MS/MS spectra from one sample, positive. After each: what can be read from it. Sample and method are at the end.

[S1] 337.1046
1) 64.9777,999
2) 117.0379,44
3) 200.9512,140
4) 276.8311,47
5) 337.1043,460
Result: Unknown. Retention 7.9 min.

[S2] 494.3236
1) 55.0548,56 (C4H7+)
2) 57.0703,47 (C4H9+)
3) 58.0655,167 (C3H8N+)
4) 67.0545,54 (C5H7+)
5) 69.0700,67 (C5H9+)
6) 81.0699,71 (C6H9+)
7) 91.8642,64
8) 95.0853,106 (C7H11+)
9) 97.1013,84 (C7H13+)
10) 104.1070,89 (C5H14NO+)
11) 108.9615,48
12) 109.1013,56 (C8H13+)
13) 135.1162,62 (C10H15+)
14) 310.8116,61
15) 339.2893,999 (C21H39O3+)
Result: Ion C24H49NO7P+, likely [M+H]+ of C24H48NO7P; structure open. Retention 6.4 min.
Ranked candidates for C24H48NO7P [M+H]+: CCCCCCCCC=CCCCCCCCC(=O)OCC(O)COP(=O)(O)OCCNC (in silico), p=12% | something else, p=88%

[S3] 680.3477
1) 69.0337,999 (C4H5O+)
2) 83.0492,339 (C5H7O+)
3) 87.0442,90 (C4H7O2+)
4) 101.0596,123 (C5H9O2+)
5) 155.0698,277 (C8H11O3+)
6) 169.0857,134 (C9H13O3+)
7) 325.8210,60
8) 413.3872,64
Result: Ion C31H54NO15+, likely [M+NH4]+ of C31H50O15; structure open. Retention 6.1 min.

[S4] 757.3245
1) 52.9458,49
2) 53.0553,40
3) 56.0789,48
4) 64.9769,49
5) 109.0254,67 (C4H6NaO2+)
6) 163.0929,70
7) 195.0626,999 (C8H12NaO4+)
8) 209.0782,609 (C9H14NaO4+)
9) 213.0728,300 (C8H14NaO5+)
10) 223.0941,215 (C10H16NaO4+)
11) 240.0887,61
12) 281.0996,962 (C12H18NaO6+)
13) 295.1148,629 (C13H20NaO6+)
14) 295.1454,84
15) 299.1099,269 (C12H20NaO7+)
16) 309.1306,381 (C14H22NaO6+)
17) 367.1372,194 (C16H24NaO8+)
18) 381.1517,382 (C17H26NaO8+)
19) 385.1471,97 (C16H26NaO9+)
20) 395.1674,239 (C18H28NaO8+)
21) 399.1620,78 (C17H28NaO9+)
22) 467.1884,93 (C21H32NaO10+)
23) 481.2042,140 (C22H34NaO10+)
24) 485.1966,124
25) 584.1971,66
26) 757.3209,84 (C34H54NaO17+ precursor)
Result: Ion C34H54NaO17+, likely [M+Na]+ of C34H54O17; structure open. Retention 6.2 min.

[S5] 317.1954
1) 55.0547,92 (C4H7+)
2) 83.0493,104 (C5H7O+)
3) 89.0597,40 (C4H9O2+)
4) 111.0439,85 (C6H7O2+)
5) 113.0596,45 (C6H9O2+)
6) 127.0752,44 (C7H11O2+)
7) 155.0701,999 (C8H11O3+)
8) 173.0805,86 (C8H13O4+)
9) 261.1321,79 (C12H21O6+ (loss of C4H8))
10) 317.1945,130 (C16H29O6+ precursor)
Result: Best ion formula, uncertain: C16H29O6+. Retention 6.4 min.

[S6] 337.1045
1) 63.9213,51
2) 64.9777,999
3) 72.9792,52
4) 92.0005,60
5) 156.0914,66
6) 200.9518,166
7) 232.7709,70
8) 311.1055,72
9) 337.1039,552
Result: Not annotated. Retention 8.3 min.

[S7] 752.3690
1) 69.0338,999 (C4H5O+)
2) 83.0492,115 (C5H7O+)
3) 87.0440,73 (C4H7O2+)
4) 155.0701,330 (C8H11O3+)
5) 169.0860,52 (C9H13O3+)
6) 173.0808,45 (C8H13O4+)
Result: Ion C34H58NO17+, likely [M+NH4]+ of C34H54O17; structure open. Retention 6.2 min.
Ranked candidates for C34H54O17 [M+NH4]+: CCOC(=O)CC(C)OC(=O)CC(C)OC(=O)CC(C)OC(=O)CC(C)OC(=O)CC(C)OC(=O)CC(C)OC(=O)CC(C)OC(=O)CC(C)O (in silico), p=21% | something else, p=79%

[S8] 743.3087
1) 109.0261,54 (C4H6NaO2+)
2) 127.0361,55 (C4H8NaO3+)
3) 195.0625,956 (C8H12NaO4+)
4) 209.0783,376 (C9H14NaO4+)
5) 213.0735,277 (C8H14NaO5+)
6) 281.0991,999 (C12H18NaO6+)
7) 295.1147,585 (C13H20NaO6+)
8) 299.1098,307 (C12H20NaO7+)
9) 367.1350,308 (C16H24NaO8+)
10) 381.1510,362 (C17H26NaO8+)
11) 385.1460,217 (C16H26NaO9+)
12) 453.1747,54 (C22H29O10+)
13) 467.1876,200 (C21H32NaO10+)
14) 471.1839,131 (C20H32NaO11+)
15) 561.9894,44
16) 743.3095,107 (C33H52NaO17+ precursor)
Result: Ion C33H52NaO17+, likely [M+Na]+ of C33H52O17; structure open. Class: Carboxylic acids and derivatives. Retention 6.0 min.
Ranked candidates for C33H52O17 [M+Na]+: COC(=O)CC(C)OC(=O)CC(C)OC(=O)CC(C)OC(=O)CC(C)OC(=O)CC(C)OC(=O)CC(C)OC(=O)CC(C)OC(=O)CC(C)O (in silico), p=16% | something else, p=84%

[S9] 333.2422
1) 55.0183,84
2) 67.0545,83 (C5H7+)
3) 69.0702,70 (C5H9+)
4) 71.0856,78
5) 79.0543,53 (C6H7+)
6) 81.0699,150 (C6H9+)
7) 91.0541,98 (C7H7+)
8) 93.0697,232 (C7H9+)
9) 95.0490,128 (C6H7O+)
10) 95.0854,191 (C7H11+)
11) 97.0648,158 (C6H9O+)
12) 99.0804,56
13) 105.0697,70 (C8H9+)
14) 107.0854,78 (C8H11+)
15) 109.0649,109 (C7H9O+)
16) 109.1010,102 (C8H13+)
17) 119.0854,122 (C9H11+)
18) 121.0646,879 (C8H9O+)
19) 131.0852,73 (C10H11+)
20) 135.0803,304 (C9H11O+)
21) 137.0959,110 (C9H13O+)
22) 145.1013,74 (C11H13+)
23) 147.0802,81 (C10H11O+)
24) 147.1166,55 (C11H15+)
25) 151.1115,54 (C10H15O+)
26) 163.1116,999 (C11H15O+)
27) 165.1271,124
28) 171.1164,102 (C13H15+)
29) 175.1110,69 (C12H15O+)
30) 177.1267,67 (C12H17O+)
31) 185.1318,54 (C14H17+)
32) 189.1273,112 (C13H17O+)
33) 191.1427,170 (C13H19O+)
34) 199.1114,52
35) 287.2003,192 (C19H27O2+ (loss of C2H6O))
36) 333.2421,931 (C21H33O3+ precursor)
Result: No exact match. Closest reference: FA 18:4 ethyl ester ([M+H]+ 305.2475), shifted by +27.9949 (+CO). 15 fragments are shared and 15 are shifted. So [M+H]+ of C21H32O3. Treat the relationship as a lead only. Retention 8.3 min.

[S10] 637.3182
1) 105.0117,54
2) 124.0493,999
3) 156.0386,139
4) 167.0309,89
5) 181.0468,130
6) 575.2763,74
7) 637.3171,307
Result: Unknown. Retention 7.1 min.

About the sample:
Source given for the study: environmental samples
Instrument: Q Exactive
Method: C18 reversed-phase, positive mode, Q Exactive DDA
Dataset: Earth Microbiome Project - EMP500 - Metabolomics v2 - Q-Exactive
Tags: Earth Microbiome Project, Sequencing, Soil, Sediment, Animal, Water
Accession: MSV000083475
